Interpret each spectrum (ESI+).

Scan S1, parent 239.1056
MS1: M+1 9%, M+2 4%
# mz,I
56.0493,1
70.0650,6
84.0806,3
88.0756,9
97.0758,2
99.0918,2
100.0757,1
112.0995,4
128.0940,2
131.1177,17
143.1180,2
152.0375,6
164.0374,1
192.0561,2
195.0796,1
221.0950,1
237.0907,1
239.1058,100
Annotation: C8H18N2O4S, seen as [M+H]+. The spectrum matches 4-(2-Hydroxyethyl)-1-piperazineethanesulfonic acid, O=S(=O)([O-])CCN1CC[NH+](CCO)CC1 (MSI level 2). Belongs to Organoheterocyclic compounds > Diazinanes. Elutes at 9.7 min. Collision energy 50.
Fragment ions: m/z 70.0650 C4H8N+; m/z 84.0806 C5H10N+; m/z 88.0756 C4H10NO+; m/z 97.0758 C5H9N2+; m/z 99.0918 C5H11N2+; m/z 100.0757 C5H10NO+; m/z 131.1177 C6H15N2O+; m/z 143.1180 C7H15N2O+ (loss of CH4O3S); m/z 152.0375 C4H10NO3S+ (loss of C4H9NO); m/z 164.0374 C5H10NO3S+ (loss of C3H9NO); m/z 195.0796 C6H15N2O3S+ (loss of C2H4O); m/z 221.0950 C8H17N2O3S+ (loss of H2O); m/z 239.1058 C8H19N2O4S+ (precursor)

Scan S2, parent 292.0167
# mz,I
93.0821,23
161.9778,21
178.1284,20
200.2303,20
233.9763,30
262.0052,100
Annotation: Unknown. Elutes at 9.7 min. Collision energy 50.

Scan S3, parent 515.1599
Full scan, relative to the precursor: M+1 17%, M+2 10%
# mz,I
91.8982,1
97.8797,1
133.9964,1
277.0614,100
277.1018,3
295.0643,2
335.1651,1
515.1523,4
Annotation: Ion formula C16H36KN4O8S2+; adduct and structure open. This ion alone may not settle the call. Elutes at 9.8 min. Collision energy 50.

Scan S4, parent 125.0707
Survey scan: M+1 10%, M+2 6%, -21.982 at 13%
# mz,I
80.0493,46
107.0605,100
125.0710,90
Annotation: C6H9N2O+; most likely C6H8N2O as [M+H]+. No structure assigned. Elutes at 9.4 min. Collision energy 50.
Fragment ions: m/z 80.0493 C5H6N+ (loss of CH3NO); m/z 107.0605 C6H7N2+ (loss of H2O); m/z 125.0710 C6H9N2O+ (precursor)
Possible structures for C6H8N2O [M+H]+ (probability): 2,4-diaminophenol, Nc1ccc(O)c(N)c1 0.23; 4-aminopyridine-3-methanol, Nc1ccncc1CO 0.11; 1H-1,4-diazepin-2-ylmethanol, OCC1=CN=CC=CN1 0.07; 5-Methyl-2-pyrazinemethanol, Cc1cnc(CO)cn1 0.04; something else 0.55

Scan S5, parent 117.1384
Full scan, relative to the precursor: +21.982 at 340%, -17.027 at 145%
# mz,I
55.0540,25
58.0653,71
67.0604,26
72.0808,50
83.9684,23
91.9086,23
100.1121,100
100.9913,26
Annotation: C6H17N2+; most likely C6H16N2 as [M+H]+. No structure assigned. Class: Organonitrogen compounds. Elutes at 9.4 min. Collision energy 50.
Fragment ions: m/z 55.0540 C4H7+ (loss of C2H10N2); m/z 58.0653 C3H8N+ (loss of C3H9N); m/z 72.0808 C4H10N+ (loss of C2H7N); m/z 100.1121 C6H14N+ (loss of NH3)

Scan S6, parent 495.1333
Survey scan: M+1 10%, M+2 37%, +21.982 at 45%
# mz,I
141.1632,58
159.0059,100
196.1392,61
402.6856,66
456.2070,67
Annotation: Not annotated. Elutes at 10.0 min. Collision energy 50.

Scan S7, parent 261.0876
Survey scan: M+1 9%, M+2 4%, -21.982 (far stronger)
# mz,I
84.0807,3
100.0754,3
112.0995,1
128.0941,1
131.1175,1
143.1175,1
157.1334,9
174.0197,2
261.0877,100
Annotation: [M+Na]+ of C8H18N2O4S: 4-(2-Hydroxyethyl)-1-piperazineethanesulfonic acid, O=S(=O)(O)CCN1CCN(CCO)CC1. Class: Diazinanes. Elutes at 9.6 min. Collision energy 50.
Fragment ions: m/z 84.0807 C5H10N+; m/z 100.0754 C5H10NO+; m/z 131.1175 C6H15N2O+; m/z 143.1175 C7H15N2O+; m/z 157.1334 C8H17N2O+; m/z 174.0197 C4H9NNaO3S+ (loss of C4H9NO); m/z 261.0877 C8H18N2NaO4S+ (precursor)
Possible structures for C8H18N2O4S [M+Na]+ (probability): 4-(2-Hydroxyethyl)-1-piperazineethanesulfonic acid, O=S(=O)(O)CCN1CCN(CCO)CC1 0.98; something else 0.02

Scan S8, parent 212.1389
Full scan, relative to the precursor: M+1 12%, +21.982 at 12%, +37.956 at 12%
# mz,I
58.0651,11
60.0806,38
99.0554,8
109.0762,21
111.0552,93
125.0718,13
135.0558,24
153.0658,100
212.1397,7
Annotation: Ion formula C10H18N3O2+; adduct and structure open. Elutes at 10.0 min. Collision energy 50.
Fragment ions: m/z 58.0651 C3H8N+; m/z 60.0806 C3H10N+; m/z 99.0554 C4H7N2O+; m/z 109.0762 C6H9N2+; m/z 111.0552 C5H7N2O+; m/z 125.0718 C6H9N2O+ (loss of C4H9NO); m/z 135.0558 C7H7N2O+ (loss of C3H11NO); m/z 153.0658 C7H9N2O2+ (loss of C3H9N); m/z 212.1397 C10H18N3O2+ (precursor)

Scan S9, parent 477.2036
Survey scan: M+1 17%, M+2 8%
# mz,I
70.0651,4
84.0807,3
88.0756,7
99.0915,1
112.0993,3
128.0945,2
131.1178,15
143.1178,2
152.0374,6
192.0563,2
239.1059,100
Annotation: Ion formula C16H37N4O8S2+; adduct and structure open. Class: Diazinanes. Elutes at 9.7 min. Collision energy 50.
Fragment ions: m/z 70.0651 C4H8N+; m/z 88.0756 C4H10NO+; m/z 131.1178 C6H15N2O+; m/z 152.0374 C4H10NO3S+

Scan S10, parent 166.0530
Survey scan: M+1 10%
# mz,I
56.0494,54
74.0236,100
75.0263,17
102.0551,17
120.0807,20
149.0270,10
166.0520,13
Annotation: C5H11NO3S, seen as [M+H]+. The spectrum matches Methionine sulfoxide, CS(=O)CCC(N)C(=O)O (MSI level 2). Class: Carboxylic acids and derivatives. Elutes at 9.6 min. Collision energy 50.
Fragment ions: m/z 56.0494 C3H6N+; m/z 74.0236 C2H4NO2+ (loss of C3H8OS); m/z 102.0551 C4H8NO2+ (loss of CH4OS); m/z 149.0270 C5H9O3S+ (loss of NH3); m/z 166.0520 C5H12NO3S+ (precursor)

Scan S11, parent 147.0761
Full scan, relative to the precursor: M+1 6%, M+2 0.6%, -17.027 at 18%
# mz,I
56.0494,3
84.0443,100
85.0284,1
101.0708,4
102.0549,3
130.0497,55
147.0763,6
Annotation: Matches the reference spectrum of Glutamine. Formula C5H10N2O3, ion [M+H]+, structure N=C(O)CCC(N)C(=O)O. Elutes at 10.0 min. Collision energy 50.
Fragment ions: m/z 56.0494 C3H6N+ (loss of C2H5NO3); m/z 84.0443 C4H6NO+ (loss of CH5NO2); m/z 85.0284 C4H5O2+ (loss of CH6N2O); m/z 101.0708 C4H9N2O+ (loss of CH2O2); m/z 102.0549 C4H8NO2+ (loss of CH3NO); m/z 130.0497 C5H8NO3+ (loss of NH3); m/z 147.0763 C5H11N2O3+ (precursor)

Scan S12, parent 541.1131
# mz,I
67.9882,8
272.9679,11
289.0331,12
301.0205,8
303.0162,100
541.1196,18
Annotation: No annotation. Elutes at 9.8 min. Collision energy 50.

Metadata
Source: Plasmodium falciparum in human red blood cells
Instrument: Thermo Orbitrap Exploris 240
This injection: time: 8 h; material: red blood cells; treatment: vehicle (DMSO); strain: PfD7-GFP; health: infected; chromatography: HILIC; Atlantis Premier BEH Z-HILIC (100 x 2.1mm, 1.7um)
Study: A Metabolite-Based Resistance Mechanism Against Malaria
